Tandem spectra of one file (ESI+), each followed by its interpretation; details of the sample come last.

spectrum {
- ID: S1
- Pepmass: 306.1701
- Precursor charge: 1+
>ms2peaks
306.170=100 "C17H24NO4+ (precursor)" | 274.144=26 "C16H20NO3+ loss of CH4O" | 288.160=16 "C17H22NO3+ loss of H2O" | 96.081=12 "C6H10N+" |
256.134=11 "C16H18NO2+ loss of CH6O2" | 228.139=11 "C15H18NO+ loss of C2H6O3" | 260.166=7 "C16H22NO2+ loss of CH2O2" | 190.087=6 "C11H12NO2+" |
288.125=4 | 260.095=4 | 173.060=4 "C11H9O2+" | 228.102=3 "C14H14NO2+ loss of C3H10O2" |
143.086=3 "C11H11+" | 288.195=3 | 74.097=3 "C4H12N+" | 260.132=2 |
261.125=2 | 288.091=2 | 86.061=2 "C4H8NO+" | 205.087=2 "C12H13O3+" |
274.112=2 | 273.139=2 | 246.149=2 "C15H20NO2+ loss of C2H4O2" | 204.104=2 |
205.109=2 | 111.044=2 "C6H7O2+" | 214.086=2 | 218.120=2
}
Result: C17H24NO4+; most likely C17H23NO4 as [M+H]+. No structure assigned. Eluted at 2.3 min.

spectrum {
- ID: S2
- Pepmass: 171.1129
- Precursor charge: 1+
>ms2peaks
171.113=100 "C8H15N2O2+ (precursor)" | 89.071=73 "C3H9N2O+ loss of C5H6O" | 72.045=62 "C3H6NO+ loss of C5H9NO" | 83.086=19 "C6H11+ loss of C2H4N2O2" |
126.092=11 "C7H12NO+ loss of CH3NO" | 111.045=9 "C6H7O2+ loss of C2H8N2" | 55.055=7 "C4H7+" | 156.093=6 |
143.086=5 | 125.060=5 "C7H9O2+ loss of CH6N2" | 97.065=4 "C6H9O+ loss of C2H6N2O" | 108.081=4 "C7H10N+ loss of CH5NO2" |
81.070=4 "C6H9+ loss of C2H6N2O2" | 128.062=3 | 153.055=3 | 83.049=2
}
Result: Ion formula C8H15N2O2+; adduct and structure open. Eluted at 2.2 min.

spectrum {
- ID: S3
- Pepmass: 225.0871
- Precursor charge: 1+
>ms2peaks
225.087=100 "C10H13N2O4+ (precursor)" | 161.071=25 "C9H9N2O+ loss of CH2O2 + H2O" | 179.082=23 "C9H11N2O2+ loss of CH2O2" | 207.077=19 "C10H11N2O3+ loss of H2O" |
180.088=8 | 207.114=3 | 165.055=3 "C9H9O3+ loss of CH4N2O" | 123.081=3 "C8H11O+" |
133.076=3 "C8H9N2+ loss of C2H4O4" | 147.055=3 "C8H7N2O+ loss of C2H6O3" | 98.097=3 | 189.066=3 |
208.097=3 | 124.076=2 "C7H10NO+" | 137.060=2 "C8H9O2+ loss of C2H4N2O2" | 151.075=2 "C9H11O2+ loss of CH2N2O2" |
180.104=2 | 135.081=2 "C9H11O+ loss of CH2N2O3" | 79.055=2 "C6H7+" | 109.065=2 "C7H9O+" |
119.086=2 "C9H11+" | 133.102=2 | 193.102=2 | 138.091=2 "C8H12NO+ loss of C2HNO3" |
107.086=2 "C8H11+" | 181.099=1 | 105.070=1 "C8H9+" | 121.065=1 "C8H9O+"
}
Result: Ion formula C10H13N2O4+; adduct and structure open. Eluted at 2.4 min.
Candidates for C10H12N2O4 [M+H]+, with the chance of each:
- 0.21 3-[5-(2-carboxyethyl)pyrazin-2-yl]propanoic acid, O=C(O)CCc1cnc(CCC(=O)O)cn1
- 0.79 something else

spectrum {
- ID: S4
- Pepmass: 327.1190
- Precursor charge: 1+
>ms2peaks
309.108=100 "C14H17N2O6+ loss of H2O" | 74.097=94 "C4H12N+" | 327.118=91 "C14H19N2O7+ (precursor)" | 281.114=77 "C13H17N2O5+ loss of CH2O2" |
309.147=66 | 220.097=55 "C12H14NO3+" | 147.081=55 "C10H11O+" | 291.099=53 "C14H15N2O5+ loss of 2 H2O" |
98.985=52 | 221.268=52 | 263.101=46 | 267.098=42 "C12H15N2O5+ loss of C2H4O2" |
246.074=40 "C10H14O7+•" | 265.117=39 | 309.071=38 | 175.076=36 "C11H11O2+" |
176.107=32 "C11H14NO+" | 221.247=32 | 235.109=32 "C12H15N2O3+ loss of C2H4O4" | 263.055=32 "C13H11O6+ loss of CH8N2O" |
93.071=31 "C7H9+" | 122.060=30 "C7H8NO+" | 105.070=30 "C8H9+" | 148.075=30 "C9H10NO+" |
121.065=29 "C8H9O+" | 217.087=29 "C13H13O3+" | 253.087=28 | 133.065=28 "C9H9O+"
}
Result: C14H19N2O7+; most likely C14H18N2O7 as [M+H]+. No structure assigned. Eluted at 1.2 min.
Candidates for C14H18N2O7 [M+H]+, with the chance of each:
- 0.38 Humilixanthin, O=C(O)C1=CC(=CC=NC(CCCO)C(=O)O)CC(C(=O)O)N1
- 0.62 something else

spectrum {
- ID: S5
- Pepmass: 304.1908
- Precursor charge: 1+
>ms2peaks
304.190=100 "C18H26NO3+ (precursor)" | 74.097=8 "C4H12N+" | 286.182=4 "C18H24NO2+ loss of H2O" | 260.166=4 "C16H22NO2+ loss of C2H4O" |
286.147=3 | 258.082=3 | 258.118=2 | 260.137=2 |
203.129=2 | 93.070=2 "C7H9+" | 188.107=2 "C12H14NO+" | 216.103=2 "C13H14NO2+ loss of C5H12O" |
88.100=2 | 166.123=2 "C10H16NO+" | 240.065=2 | 62.933=1
}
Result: Ion formula C18H26NO3+; adduct and structure open. Eluted at 2.4 min.

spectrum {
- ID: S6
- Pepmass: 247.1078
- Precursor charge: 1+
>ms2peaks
247.108=100 "C13H15N2O3+ (precursor)" | 229.097=59 "C13H13N2O2+ loss of H2O" | 174.078=11 | 201.102=11 "C12H13N2O+ loss of CH2O2" |
229.134=7 | 205.050=2 | 129.070=2 | 173.058=2 |
105.070=2 | 230.080=2 | 163.076=2 | 175.993=2 |
215.089=2 | 95.049=2 | 104.984=2 | 131.086=2
}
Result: C13H15N2O3+; most likely C13H14N2O3 as [M+H]+. No structure assigned. Eluted at 1.5 min.

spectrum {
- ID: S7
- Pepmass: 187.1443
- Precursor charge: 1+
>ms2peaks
114.092=100 "C6H12NO+ loss of C3H7NO" | 145.134=17 "C7H17N2O+ loss of C2H2O" | 128.107=15 "C7H14NO+ loss of C2H5NO" | 86.097=14 "C5H12N+" |
187.144=5 "C9H19N2O2+ (precursor)" | 72.045=3 | 55.935=3
}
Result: C9H19N2O2+; most likely C9H18N2O2 as [M+H]+. No structure assigned. Class: Carboxylic acids and derivatives. Eluted at 1.7 min.
Candidates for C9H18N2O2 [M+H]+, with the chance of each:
- 0.07 N-(4-acetamidobutyl)propanamide, CCC(=O)NCCCCNC(C)=O (in silico)
- 0.07 N-(5-acetamidopentyl)acetamide, CC(=O)NCCCCCNC(C)=O
- 0.86 something else

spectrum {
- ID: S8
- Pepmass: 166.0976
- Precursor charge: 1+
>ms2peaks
166.098=100 "C8H12N3O+ (precursor)" | 125.071=63 "C6H9N2O+ loss of C2H3N" | 130.959=3 | 66.034=3 "C4H4N+" |
93.915=3 | 116.907=3 | 120.056=3 "C6H6N3+ loss of C2H6O"
}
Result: Ion formula C8H12N3O+; adduct and structure open. Eluted at 0.2 min.

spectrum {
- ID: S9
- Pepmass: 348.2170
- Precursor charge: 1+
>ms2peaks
348.217=100 "C20H30NO4+ (precursor)" | 74.097=11 "C4H12N+" | 124.112=10 "C8H14N+" | 316.192=6 "C19H26NO3+ loss of CH4O" |
330.138=2 | 288.195=1 | 270.184=1 | 330.209=1 |
81.070=1 "C6H9+" | 302.142=1 | 107.086=1 "C8H11+" | 96.081=1 "C6H10N+" |
330.097=1 | 87.052=1 | 152.145=1 "C10H18N+" | 298.180=1 |
133.064=1 | 216.102=1 "C13H14NO2+" | 159.118=1 "C12H15+" | 305.144=1 |
95.050=1 "C6H7O+" | 105.071=1 "C8H9+" | 163.074=1 | 185.095=1 |
267.087=1 | 274.146=1 | 57.071=1 "C4H9+" | 187.113=1 "C13H15O+"
}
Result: Ion formula C20H30NO4+; adduct and structure open. Eluted at 2.9 min.

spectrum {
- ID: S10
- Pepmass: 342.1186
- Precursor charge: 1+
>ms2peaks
74.097=100 "C4H12N+" | 324.108=32 "C15H18NO7+ loss of H2O" | 278.102=21 "C14H16NO5+ loss of CH2O2 + H2O" | 306.099=20 "C15H16NO6+ loss of 2 H2O" |
232.097=15 | 342.119=14 "C15H20NO8+ (precursor)" | 260.093=14 "C14H14NO4+ loss of CH6O4" | 206.081=13 "C11H12NO3+" |
264.087=11 "C13H14NO5+ loss of C2H6O3" | 296.114=11 "C14H18NO6+ loss of CH2O2" | 190.087=11 "C11H12NO2+" | 236.092=10 "C12H14NO4+" |
250.072=9 "C12H12NO5+ loss of C3H8O3" | 192.102=9 "C11H14NO2+" | 222.077=9 "C11H12NO4+" | 164.070=9 "C9H10NO2+" |
208.098=9 "C11H14NO3+" | 182.080=9 | 110.060=8 "C6H8NO+" | 264.120=8 |
140.071=8 "C7H10NO2+" | 163.076=8 "C10H11O2+" | 234.113=8 "C13H16NO3+" | 204.102=8 "C12H14NO2+" |
191.069=8 | 278.070=7 | 167.071=7 "C9H11O3+" | 175.075=7 "C11H11O2+"
}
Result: C15H20NO8+; most likely C15H19NO8 as [M+H]+. No structure assigned. Eluted at 2.0 min.

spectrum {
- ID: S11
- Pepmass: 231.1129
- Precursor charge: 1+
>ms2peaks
231.113=100 "C13H15N2O2+ (precursor)" | 185.108=48 "C12H13N2+ loss of CH2O2" | 114.092=13 | 213.160=4 |
143.086=3 "C11H11+ loss of C2H4N2O2" | 131.118=2 | 186.091=2 "C12H12NO+ loss of CH3NO" | 129.071=2 "C10H9+" |
157.102=2 | 83.050=2 | 171.081=2 | 121.957=2 |
185.058=1
}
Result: Ion formula C13H15N2O2+; adduct and structure open. Eluted at 1.8 min.

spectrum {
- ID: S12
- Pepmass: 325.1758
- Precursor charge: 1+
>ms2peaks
136.076=100 "C8H10NO+" | 325.179=44 "C16H25N2O5+ (precursor)" | 278.139=44 "C15H20NO4+ loss of CH5NO" | 153.103=41 "C8H13N2O+" |
218.118=35 "C13H16NO2+" | 307.129=30 | 155.070=25 "C8H11O3+" | 124.076=22 "C7H10NO+" |
250.145=19 "C14H20NO3+ loss of C2H5NO2" | 190.123=14 "C12H16NO+" | 173.097=14 "C12H13O+" | 190.086=13 "C11H12NO2+" |
289.117=13 | 189.091=12 "C12H13O2+" | 279.134=12 "C14H19N2O4+ loss of C2H6O" | 74.097=11 "C4H12N+" |
265.117=10 | 230.118=10 "C14H16NO2+ loss of C2H9NO3" | 108.081=10 "C7H10N+" | 187.075=10 |
159.080=10 "C11H11O+" | 140.071=10 "C7H10NO2+" | 237.087=9 | 247.144=9 "C14H19N2O2+ loss of C2H6O3" |
177.054=9 "C10H9O3+" | 261.119=9 | 307.089=9 | 191.069=8
}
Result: Ion formula probably C16H25N2O5+. Eluted at 1.9 min.

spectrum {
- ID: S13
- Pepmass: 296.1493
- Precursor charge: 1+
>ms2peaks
296.150=100 "C15H22NO5+ (precursor)" | 74.097=52 "C4H12N+" | 250.144=49 | 165.091=32 "C10H13O2+" |
149.097=30 "C10H13O+" | 278.100=28 | 238.107=23 | 250.107=22 |
192.101=22 | 251.145=21 | 232.097=21 "C13H14NO3+ loss of C2H8O2" | 208.133=19 "C12H18NO2+ loss of C3H4O3" |
236.164=18 | 74.024=18 "C2H4NO2+" | 190.122=15 "C12H16NO+" | 204.102=15 "C12H14NO2+ loss of C3H8O3" |
191.107=15 "C12H15O2+" | 105.070=14 "C8H9+" | 160.076=13 "C10H10NO+" | 178.087=13 "C10H12NO2+" |
133.065=13 "C9H9O+" | 107.086=12 "C8H11+" | 190.086=12 "C11H12NO2+" | 222.112=11 |
164.069=11 | 176.107=10 "C11H14NO+" | 260.091=10 | 119.086=10 "C9H11+"
}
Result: C15H22NO5+; most likely C15H21NO5 as [M+H]+. No structure assigned. Eluted at 2.4 min.

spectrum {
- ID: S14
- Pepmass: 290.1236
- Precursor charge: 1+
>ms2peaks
138.055=100 "C7H8NO2+" | 144.066=24 "C6H10NO3+" | 126.055=24 "C6H8NO2+" | 168.065=10 "C8H10NO3+" |
84.045=8 "C4H6NO+" | 98.061=8 "C5H8NO+" | 96.045=7 "C5H6NO+" | 118.050=4 "C4H8NO3+" |
186.076=4 | 109.029=4
}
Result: Ion formula C12H20NO7+; adduct and structure open. Eluted at 1.9 min.

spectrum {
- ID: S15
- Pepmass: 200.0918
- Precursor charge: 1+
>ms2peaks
126.055=100 "C6H8NO2+ loss of C3H6O2" | 158.081=95 "C7H12NO3+ loss of C2H2O" | 140.071=74 "C7H10NO2+ loss of C2H4O2" | 59.050=40 "C3H7O+" |
98.061=38 "C5H8NO+" | 168.066=34 "C8H10NO3+ loss of CH4O" | 200.093=33 "C9H14NO4+ (precursor)" | 88.076=32 "C4H10NO+" |
128.951=29 | 113.060=27 "C6H9O2+ loss of C3H5NO2" | 74.097=27 | 125.060=26 "C7H9O2+ loss of C2H5NO2" |
83.086=23 "C6H11+" | 141.055=23 "C7H9O3+ loss of C2H5NO" | 112.076=23 "C6H10NO+ loss of C3H4O3" | 139.075=22 "C8H11O2+ loss of CH3NO2" |
146.962=22 | 84.045=21 "C4H6NO+" | 100.076=15 "C5H10NO+" | 75.100=14 |
154.086=13 "C8H12NO2+ loss of CH2O2" | 55.935=13 | 81.034=12 "C5H5O+" | 182.081=12 "C9H12NO3+ loss of H2O" |
158.961=11 | 83.050=11 "C5H7O+" | 56.050=11 "C3H6N+" | 85.065=11 "C5H9O+"
}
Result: C9H14NO4+; most likely C9H13NO4 as [M+H]+. No structure assigned. Eluted at 2.5 min.

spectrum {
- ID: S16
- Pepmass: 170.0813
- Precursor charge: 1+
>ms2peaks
83.050=100 "C5H7O+ loss of C3H5NO2" | 84.045=92 "C4H6NO+ loss of C4H6O2" | 128.071=88 "C6H10NO2+ loss of C2H2O" | 110.060=65 "C6H8NO+ loss of C2H4O2" |
111.044=62 "C6H7O2+ loss of C2H5NO" | 138.055=39 "C7H8NO2+ loss of CH4O" | 170.081=35 "C8H12NO3+ (precursor)" | 82.066=26 "C5H8N+ loss of C3H4O3" |
86.061=24 "C4H8NO+ loss of C4H4O2" | 60.045=23 "C2H6NO+" | 98.060=20 "C5H8NO+ loss of C3H4O2" | 152.071=17 "C8H10NO2+ loss of H2O" |
126.055=15 "C6H8NO2+ loss of C2H4O" | 92.050=11 "C6H6N+ loss of C2H6O3" | 124.076=10 "C7H10NO+ loss of CH2O2" | 93.058=10 |
55.055=9 "C4H7+" | 100.076=8 "C5H10NO+ loss of C3H2O2" | 56.050=5 "C3H6N+" | 128.951=5 |
152.143=5 | 96.081=5 "C6H10N+ loss of C2H2O3" | 156.065=5 "C7H10NO3+ loss of CH2" | 96.044=4 "C5H6NO+ loss of C3H6O2" |
84.081=4 | 72.045=4 | 142.087=3 | 69.034=3
}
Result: Ion formula C8H12NO3+; adduct and structure open. Eluted at 1.4 min.

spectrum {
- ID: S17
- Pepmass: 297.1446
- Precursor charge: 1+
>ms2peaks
297.146=100 "C14H21N2O5+ (precursor)" | 74.097=64 "C4H12N+" | 233.129=47 "C13H17N2O2+ loss of CH2O2 + H2O" | 110.060=34 "C6H8NO+" |
124.076=26 "C7H10NO+" | 279.133=24 | 75.100=24 | 191.070=22 "C11H11O3+" |
187.076=21 "C12H11O2+" | 261.124=21 "C14H17N2O3+ loss of 2 H2O" | 163.075=21 "C10H11O2+" | 190.123=21 "C12H16NO+" |
119.086=20 "C9H11+" | 177.091=20 "C11H13O2+" | 188.107=20 "C12H14NO+" | 205.086=18 "C12H13O3+ loss of C2H8N2O2" |
279.097=18 | 159.081=17 "C11H11O+" | 147.081=17 "C10H11O+" | 233.080=17 |
251.141=16 "C13H19N2O3+ loss of CH2O2" | 93.070=15 "C7H9+" | 234.112=15 | 280.118=15 "C14H18NO5+ loss of NH3" |
161.096=15 | 105.070=14 "C8H9+" | 189.090=13 | 208.098=12 "C11H14NO3+ loss of C3H7NO2"
}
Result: Ion formula C14H21N2O5+; adduct and structure open. Eluted at 2.1 min.

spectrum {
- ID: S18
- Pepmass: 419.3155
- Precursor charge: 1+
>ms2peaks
71.086=100 "C5H11+" | 149.023=85 "C8H5O3+" | 57.071=54 "C4H9+" | 85.102=51 "C6H13+" |
218.109=8 | 303.337=4 | 218.133=4
}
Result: Ion formula C26H43O4+; adduct and structure open. Class: Benzene and substituted derivatives. Eluted at 0.1 min.

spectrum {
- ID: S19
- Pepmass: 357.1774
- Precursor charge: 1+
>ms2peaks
112.087=100 "C5H10N3+" | 357.172=26 | 95.061=24 "C5H7N2+" | 218.103=12 "C9H16NO5+" |
86.097=10 "C5H12N+" | 225.171=8 "C11H21N4O+" | 122.072=6 "C6H8N3+" | 74.097=5 "C4H12N+" |
339.119=5 | 104.035=4 | 172.097=4 | 150.040=3
}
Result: C15H25N4O6+; most likely C15H24N4O6 as [M+H]+. No structure assigned. Eluted at 0.9 min.
Candidates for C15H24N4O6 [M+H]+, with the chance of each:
- 0.15 CCC(C)C(NC(=O)C(O)C(O)C(=O)O)C(=O)NCCc1cnc[nH]1 (in silico)
- 0.85 something else

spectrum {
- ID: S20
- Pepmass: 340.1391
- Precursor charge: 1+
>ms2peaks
74.097=100 "C4H12N+" | 322.129=41 "C16H20NO6+ loss of H2O" | 340.142=22 "C16H22NO7+ (precursor)" | 276.088=21 "C14H14NO5+ loss of C2H8O2" |
219.880=21 | 276.124=19 "C15H18NO4+ loss of CH2O2 + H2O" | 294.097=14 "C14H16NO6+ loss of C2H6O" | 322.092=14 |
304.082=13 | 110.061=13 "C6H8NO+" | 232.097=13 "C13H14NO3+" | 290.101=13 |
304.119=13 "C16H18NO5+ loss of 2 H2O" | 190.088=12 "C11H12NO2+" | 248.093=12 "C13H14NO4+ loss of C3H8O3" | 262.106=12 |
220.097=11 "C12H14NO3+" | 124.076=11 "C7H10NO+" | 189.092=11 "C12H13O2+" | 258.113=10 "C15H16NO3+ loss of CH6O4" |
152.071=10 "C8H10NO2+" | 161.096=10 "C11H13O+" | 230.118=9 "C14H16NO2+" | 145.102=9 "C11H13+" |
69.034=9 "C4H5O+" | 303.326=9 | 109.065=9 "C7H9O+" | 192.102=9 "C11H14NO2+"
}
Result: C16H22NO7+; most likely C16H21NO7 as [M+H]+. No structure assigned. Eluted at 2.5 min.

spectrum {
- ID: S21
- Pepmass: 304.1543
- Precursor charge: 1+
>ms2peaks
304.155=100 "C17H22NO4+ (precursor)" | 258.149=69 "C16H20NO2+ loss of CH2O2" | 230.117=24 "C14H16NO2+ loss of C3H6O2" | 150.055=22 "C8H8NO2+" |
286.144=21 "C17H20NO3+ loss of H2O" | 121.101=20 "C9H13+" | 132.066=16 "C5H10NO3+" | 74.097=16 "C4H12N+" |
219.061=14 | 72.045=11 "C3H6NO+" | 93.071=10 "C7H9+" | 258.118=8 |
131.086=7 "C10H11+" | 286.179=7 | 258.179=7 | 286.111=5 |
244.106=5 | 276.093=5 | 95.049=4 "C6H7O+" | 138.055=4 "C7H8NO2+" |
79.055=4 "C6H7+" | 216.102=4 "C13H14NO2+ loss of C4H8O2" | 244.134=4 "C15H18NO2+ loss of C2H4O2" | 260.169=3
}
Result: C17H22NO4+; most likely C17H21NO4 as [M+H]+. No structure assigned. Eluted at 2.5 min.

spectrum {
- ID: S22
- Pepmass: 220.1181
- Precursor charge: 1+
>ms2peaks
90.056=100 "C3H8NO2+" | 202.107=26 "C9H16NO4+ loss of H2O" | 184.097=22 "C9H14NO3+ loss of 2 H2O" | 116.034=17 "C4H6NO3+" |
124.076=17 "C7H10NO+ loss of C2H8O4" | 174.091=15 | 142.086=15 "C7H12NO2+ loss of C2H6O3" | 72.045=14 "C3H6NO+" |
202.086=13 | 98.024=12 "C4H4NO2+" | 85.065=11 "C5H9O+" | 95.049=8 "C6H7O+" |
126.055=8 | 103.075=8 "C5H11O2+" | 170.081=8 | 84.045=7 |
160.111=7 | 146.096=7 | 100.040=6 "C4H6NO2+" | 113.060=6 "C6H9O2+" |
69.071=6 "C5H9+" | 160.075=6 | 174.129=5 | 59.050=5 "C3H7O+" |
192.102=5 | 86.097=5 "C5H12N+" | 83.049=5 "C5H7O+" | 73.029=4 "C3H5O2+"
}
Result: [M+H]+ of C9H17NO5. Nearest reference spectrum pantothenic acid, CC(C)(CO)C(O)C(=O)NCCC(=O)O; the fit is partial, so an isomer is as likely. Eluted at 1.4 min.

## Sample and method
Source given for the study: environmental samples
Instrument: Q Exactive HF
Preparation in this study: Seawater DOM solid-phase extracted on PPL cartridges; LC-MS/MS in positive mode on a Q Exactive HF.
Sample metadata: extract: PPL solid-phase extraction; method: LC-MS/MS positive mode, Q Exactive HF; material: seawater dissolved organic matter; setting: incubation experiment E2
Data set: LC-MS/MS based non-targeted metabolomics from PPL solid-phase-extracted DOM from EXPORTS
Keywords: DOM, LC-MS/MS
